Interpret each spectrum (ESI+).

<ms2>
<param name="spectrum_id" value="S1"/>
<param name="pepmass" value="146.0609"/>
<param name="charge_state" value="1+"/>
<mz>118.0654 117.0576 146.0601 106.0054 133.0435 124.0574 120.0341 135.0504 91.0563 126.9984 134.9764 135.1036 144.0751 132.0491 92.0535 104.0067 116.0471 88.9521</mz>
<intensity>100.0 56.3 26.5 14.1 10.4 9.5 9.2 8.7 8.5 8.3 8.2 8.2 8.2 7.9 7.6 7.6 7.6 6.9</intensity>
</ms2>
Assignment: Ion formula C9H8NO+; adduct and structure open. RT 3.9 min.

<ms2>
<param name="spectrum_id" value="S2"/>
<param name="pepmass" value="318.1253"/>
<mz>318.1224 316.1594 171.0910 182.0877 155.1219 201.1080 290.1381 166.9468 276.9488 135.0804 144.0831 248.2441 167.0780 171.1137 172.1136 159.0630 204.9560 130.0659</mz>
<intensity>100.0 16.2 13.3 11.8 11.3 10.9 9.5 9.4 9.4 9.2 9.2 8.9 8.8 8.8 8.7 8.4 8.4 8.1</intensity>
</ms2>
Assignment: No annotation. RT 4.5 min.

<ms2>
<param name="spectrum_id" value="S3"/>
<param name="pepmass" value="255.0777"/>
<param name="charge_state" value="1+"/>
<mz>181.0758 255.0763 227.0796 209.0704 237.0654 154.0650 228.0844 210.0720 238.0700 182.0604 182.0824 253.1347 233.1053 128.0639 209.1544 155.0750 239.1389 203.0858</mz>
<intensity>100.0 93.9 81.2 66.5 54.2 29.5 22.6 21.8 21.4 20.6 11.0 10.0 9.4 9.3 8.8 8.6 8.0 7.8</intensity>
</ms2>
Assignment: C14H11N2O3+; most likely C14H10N2O3 as [M+H]+. No structure assigned. RT 6.0 min.
Chance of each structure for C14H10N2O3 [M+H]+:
  9H-Pyrido(3,4-b)indole-3-carboxylic acid, 1-acetyl-, CC(=O)c1nc(C(=O)O)cc2c1[nH]c1ccccc12 (0.09)
  O=C(O)c1cc2c([nH]c3ccccc32)c(C=CO)n1 (in silico) (0.08)
  something else (0.83)

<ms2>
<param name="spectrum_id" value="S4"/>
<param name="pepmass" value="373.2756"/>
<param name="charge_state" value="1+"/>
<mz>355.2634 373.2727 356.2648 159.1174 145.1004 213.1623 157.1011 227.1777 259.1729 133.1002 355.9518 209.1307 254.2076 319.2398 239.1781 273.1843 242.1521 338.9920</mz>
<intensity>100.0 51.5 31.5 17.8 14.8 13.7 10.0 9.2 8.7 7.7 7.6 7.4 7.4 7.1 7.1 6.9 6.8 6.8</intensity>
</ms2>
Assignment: Ion formula C24H37O3+; adduct and structure open. RT 7.1 min.

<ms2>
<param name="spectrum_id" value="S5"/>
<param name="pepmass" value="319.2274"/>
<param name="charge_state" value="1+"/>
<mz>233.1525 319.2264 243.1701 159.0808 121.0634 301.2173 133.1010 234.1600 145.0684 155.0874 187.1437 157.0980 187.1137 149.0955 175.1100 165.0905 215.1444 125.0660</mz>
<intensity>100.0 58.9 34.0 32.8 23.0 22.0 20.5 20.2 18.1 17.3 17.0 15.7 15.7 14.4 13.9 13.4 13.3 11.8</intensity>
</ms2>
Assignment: Ion formula C20H31O3+; adduct and structure open. RT 8.1 min.

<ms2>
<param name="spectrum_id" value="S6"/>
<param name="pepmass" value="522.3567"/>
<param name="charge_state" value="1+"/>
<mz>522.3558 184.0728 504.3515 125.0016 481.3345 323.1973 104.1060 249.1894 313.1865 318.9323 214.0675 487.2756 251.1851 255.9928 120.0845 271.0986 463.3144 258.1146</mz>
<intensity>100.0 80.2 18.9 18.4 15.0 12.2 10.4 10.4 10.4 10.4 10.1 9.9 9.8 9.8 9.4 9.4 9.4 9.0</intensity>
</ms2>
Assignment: Level 3: LPC 18:1 | C26H52NO7P | [M+H]+. The chain is known only by its carbons and double bonds. RT 9.4 min.

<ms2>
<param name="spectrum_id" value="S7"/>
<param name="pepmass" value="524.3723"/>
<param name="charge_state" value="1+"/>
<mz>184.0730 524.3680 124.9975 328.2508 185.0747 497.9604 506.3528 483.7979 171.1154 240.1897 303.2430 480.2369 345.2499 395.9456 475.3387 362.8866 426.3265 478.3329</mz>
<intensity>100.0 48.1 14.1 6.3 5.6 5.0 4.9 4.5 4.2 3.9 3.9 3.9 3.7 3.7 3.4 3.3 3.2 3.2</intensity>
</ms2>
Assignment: Ion formula C26H55NO7P+; adduct and structure open. RT 9.9 min.

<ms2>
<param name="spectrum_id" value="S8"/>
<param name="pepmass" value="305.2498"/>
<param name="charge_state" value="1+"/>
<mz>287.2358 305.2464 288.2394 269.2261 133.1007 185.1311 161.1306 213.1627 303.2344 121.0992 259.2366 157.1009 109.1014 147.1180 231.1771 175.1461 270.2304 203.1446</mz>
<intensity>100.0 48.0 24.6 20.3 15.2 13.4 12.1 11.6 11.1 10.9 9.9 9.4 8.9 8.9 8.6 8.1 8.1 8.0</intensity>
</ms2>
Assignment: Ion formula C20H33O2+; adduct and structure open. RT 10.0 min.

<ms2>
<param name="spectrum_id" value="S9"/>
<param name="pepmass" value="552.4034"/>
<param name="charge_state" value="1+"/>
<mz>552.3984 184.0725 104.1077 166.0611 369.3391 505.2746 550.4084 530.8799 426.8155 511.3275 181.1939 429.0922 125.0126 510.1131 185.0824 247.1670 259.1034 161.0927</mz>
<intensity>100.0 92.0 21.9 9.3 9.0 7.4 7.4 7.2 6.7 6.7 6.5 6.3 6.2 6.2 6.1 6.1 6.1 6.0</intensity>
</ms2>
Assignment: Fragments are those of a lysophosphatidylcholine. Mass fits LPC 20:0, C28H58NO7P, as [M+H]+. The spectrum gives chain length, not branching or attachment site. RT 10.4 min.

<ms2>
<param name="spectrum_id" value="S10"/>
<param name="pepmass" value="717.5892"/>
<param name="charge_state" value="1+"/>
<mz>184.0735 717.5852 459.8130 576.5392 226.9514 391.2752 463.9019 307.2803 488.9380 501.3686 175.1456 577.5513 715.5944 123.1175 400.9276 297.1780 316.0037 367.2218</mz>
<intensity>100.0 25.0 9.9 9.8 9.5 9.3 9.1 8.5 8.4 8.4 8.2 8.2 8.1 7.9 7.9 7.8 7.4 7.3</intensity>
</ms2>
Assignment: Level 3: SM 35:1;O2 | C40H81N2O6P | [M+H]+. RT 11.0 min.

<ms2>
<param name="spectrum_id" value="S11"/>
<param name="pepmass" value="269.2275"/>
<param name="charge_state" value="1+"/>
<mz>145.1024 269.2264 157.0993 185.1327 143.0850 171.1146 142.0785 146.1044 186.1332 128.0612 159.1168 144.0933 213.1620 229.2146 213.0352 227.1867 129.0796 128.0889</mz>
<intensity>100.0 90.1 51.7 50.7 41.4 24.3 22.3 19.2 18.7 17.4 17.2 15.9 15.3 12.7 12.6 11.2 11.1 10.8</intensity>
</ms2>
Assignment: Ion formula C20H29+; adduct and structure open. RT 11.0 min.

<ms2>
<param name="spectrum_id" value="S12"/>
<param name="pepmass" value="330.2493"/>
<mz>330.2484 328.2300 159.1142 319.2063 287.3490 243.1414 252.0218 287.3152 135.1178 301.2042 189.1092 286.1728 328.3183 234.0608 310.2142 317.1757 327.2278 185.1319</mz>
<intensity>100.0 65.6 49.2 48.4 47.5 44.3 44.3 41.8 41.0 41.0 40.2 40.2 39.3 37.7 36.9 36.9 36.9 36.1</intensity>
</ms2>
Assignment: Not annotated. RT 11.2 min.

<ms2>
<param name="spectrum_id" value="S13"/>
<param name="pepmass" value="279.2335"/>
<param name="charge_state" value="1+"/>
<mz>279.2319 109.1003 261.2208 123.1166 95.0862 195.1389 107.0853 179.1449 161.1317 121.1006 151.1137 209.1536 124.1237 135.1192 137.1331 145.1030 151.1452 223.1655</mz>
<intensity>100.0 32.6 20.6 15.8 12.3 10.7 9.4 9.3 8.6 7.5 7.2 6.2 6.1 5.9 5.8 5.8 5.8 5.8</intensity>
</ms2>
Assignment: Ion formula C18H31O2+; adduct and structure open. RT 11.2 min.

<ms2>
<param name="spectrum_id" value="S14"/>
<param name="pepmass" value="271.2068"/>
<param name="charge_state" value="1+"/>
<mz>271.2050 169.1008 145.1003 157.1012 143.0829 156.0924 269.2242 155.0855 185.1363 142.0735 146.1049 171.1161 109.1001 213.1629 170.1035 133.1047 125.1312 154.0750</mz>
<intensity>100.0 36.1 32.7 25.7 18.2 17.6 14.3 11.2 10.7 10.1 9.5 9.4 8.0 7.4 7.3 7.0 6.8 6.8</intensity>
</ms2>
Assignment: Ion formula C19H27O+; adduct and structure open. RT 11.3 min.

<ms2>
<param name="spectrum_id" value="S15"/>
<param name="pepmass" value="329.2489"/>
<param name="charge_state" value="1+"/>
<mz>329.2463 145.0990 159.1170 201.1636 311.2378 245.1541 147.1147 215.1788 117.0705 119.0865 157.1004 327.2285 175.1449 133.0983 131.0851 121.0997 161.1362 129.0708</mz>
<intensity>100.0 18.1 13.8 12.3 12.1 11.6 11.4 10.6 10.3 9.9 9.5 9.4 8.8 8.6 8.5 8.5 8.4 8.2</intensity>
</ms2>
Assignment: Ion formula C22H33O2+; adduct and structure open. RT 11.6 min.

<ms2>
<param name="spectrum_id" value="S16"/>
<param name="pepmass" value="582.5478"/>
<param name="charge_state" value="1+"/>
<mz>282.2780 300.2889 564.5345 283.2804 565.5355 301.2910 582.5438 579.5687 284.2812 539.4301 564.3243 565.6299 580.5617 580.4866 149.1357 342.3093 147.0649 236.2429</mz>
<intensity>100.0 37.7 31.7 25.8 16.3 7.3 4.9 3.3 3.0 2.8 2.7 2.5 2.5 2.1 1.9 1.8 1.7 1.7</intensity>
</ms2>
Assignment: C36H72NO4+; most likely C36H71NO4 as [M+H]+. No structure assigned. RT 12.5 min.

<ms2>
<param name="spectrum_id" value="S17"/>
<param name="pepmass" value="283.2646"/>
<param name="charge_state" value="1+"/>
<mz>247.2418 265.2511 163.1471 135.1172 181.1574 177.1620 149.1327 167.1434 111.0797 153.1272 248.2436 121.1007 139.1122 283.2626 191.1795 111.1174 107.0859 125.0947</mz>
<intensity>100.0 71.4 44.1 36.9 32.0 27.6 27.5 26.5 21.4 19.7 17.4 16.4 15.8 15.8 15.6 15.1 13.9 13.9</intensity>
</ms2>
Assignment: Ion formula C18H35O2+; adduct and structure open. RT 12.5 min.

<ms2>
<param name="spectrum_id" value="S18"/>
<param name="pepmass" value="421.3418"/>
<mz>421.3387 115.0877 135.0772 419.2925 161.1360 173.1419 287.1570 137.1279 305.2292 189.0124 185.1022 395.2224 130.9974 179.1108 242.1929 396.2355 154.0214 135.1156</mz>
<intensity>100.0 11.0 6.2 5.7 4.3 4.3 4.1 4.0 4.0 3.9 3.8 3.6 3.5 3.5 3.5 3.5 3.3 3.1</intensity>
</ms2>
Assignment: No annotation. RT 13.1 min.

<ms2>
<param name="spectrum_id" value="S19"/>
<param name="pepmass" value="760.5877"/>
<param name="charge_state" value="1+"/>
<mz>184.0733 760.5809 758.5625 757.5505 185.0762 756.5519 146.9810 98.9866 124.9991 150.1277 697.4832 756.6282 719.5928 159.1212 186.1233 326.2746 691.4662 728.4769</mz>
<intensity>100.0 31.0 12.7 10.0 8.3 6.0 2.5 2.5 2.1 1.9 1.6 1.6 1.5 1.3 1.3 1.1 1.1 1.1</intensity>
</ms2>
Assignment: C42H83NO8P+; most likely C42H82NO8P as [M+H]+. No structure assigned. Likely class: Glycerophospholipids. RT 13.1 min.

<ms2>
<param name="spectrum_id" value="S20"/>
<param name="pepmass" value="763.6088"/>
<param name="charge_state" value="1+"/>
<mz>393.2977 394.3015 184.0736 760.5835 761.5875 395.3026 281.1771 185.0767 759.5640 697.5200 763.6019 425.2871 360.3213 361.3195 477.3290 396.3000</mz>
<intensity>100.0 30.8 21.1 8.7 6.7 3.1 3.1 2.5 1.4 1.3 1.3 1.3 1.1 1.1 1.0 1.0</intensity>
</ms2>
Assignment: Ion formula C44H84NaO8+; adduct and structure open. Likely class: Fatty Acyls. RT 13.2 min.

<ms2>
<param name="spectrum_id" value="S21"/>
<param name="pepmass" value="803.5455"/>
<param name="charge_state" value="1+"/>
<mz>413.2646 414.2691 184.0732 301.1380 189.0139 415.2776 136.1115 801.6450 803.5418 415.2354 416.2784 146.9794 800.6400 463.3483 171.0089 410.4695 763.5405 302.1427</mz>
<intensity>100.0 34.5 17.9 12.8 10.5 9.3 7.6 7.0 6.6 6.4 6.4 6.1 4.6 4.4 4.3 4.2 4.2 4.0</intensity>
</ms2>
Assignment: Ion formula C48H76NaO8+; adduct and structure open. RT 13.3 min.

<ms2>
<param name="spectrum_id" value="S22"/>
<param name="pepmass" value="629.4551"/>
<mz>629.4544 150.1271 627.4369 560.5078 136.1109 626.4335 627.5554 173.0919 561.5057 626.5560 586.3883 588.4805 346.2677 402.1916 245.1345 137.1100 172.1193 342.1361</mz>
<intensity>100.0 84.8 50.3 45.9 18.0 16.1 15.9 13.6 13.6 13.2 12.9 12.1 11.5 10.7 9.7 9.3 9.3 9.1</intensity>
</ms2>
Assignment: Not annotated. RT 13.6 min.

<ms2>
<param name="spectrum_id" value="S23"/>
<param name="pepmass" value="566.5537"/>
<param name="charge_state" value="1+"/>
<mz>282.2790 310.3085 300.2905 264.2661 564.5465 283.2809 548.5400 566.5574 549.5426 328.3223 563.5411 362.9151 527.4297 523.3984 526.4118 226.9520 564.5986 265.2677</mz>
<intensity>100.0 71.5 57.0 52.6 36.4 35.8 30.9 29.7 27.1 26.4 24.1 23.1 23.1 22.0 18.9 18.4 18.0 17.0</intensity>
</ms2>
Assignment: Lipid: Cer 18:1;O2/18:0 (C36H71NO3, [M+H]+). RT 13.9 min.

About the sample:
Sample origin: Streptococcus infantis
Instrument: maXis
Material: biofilm extract
Title: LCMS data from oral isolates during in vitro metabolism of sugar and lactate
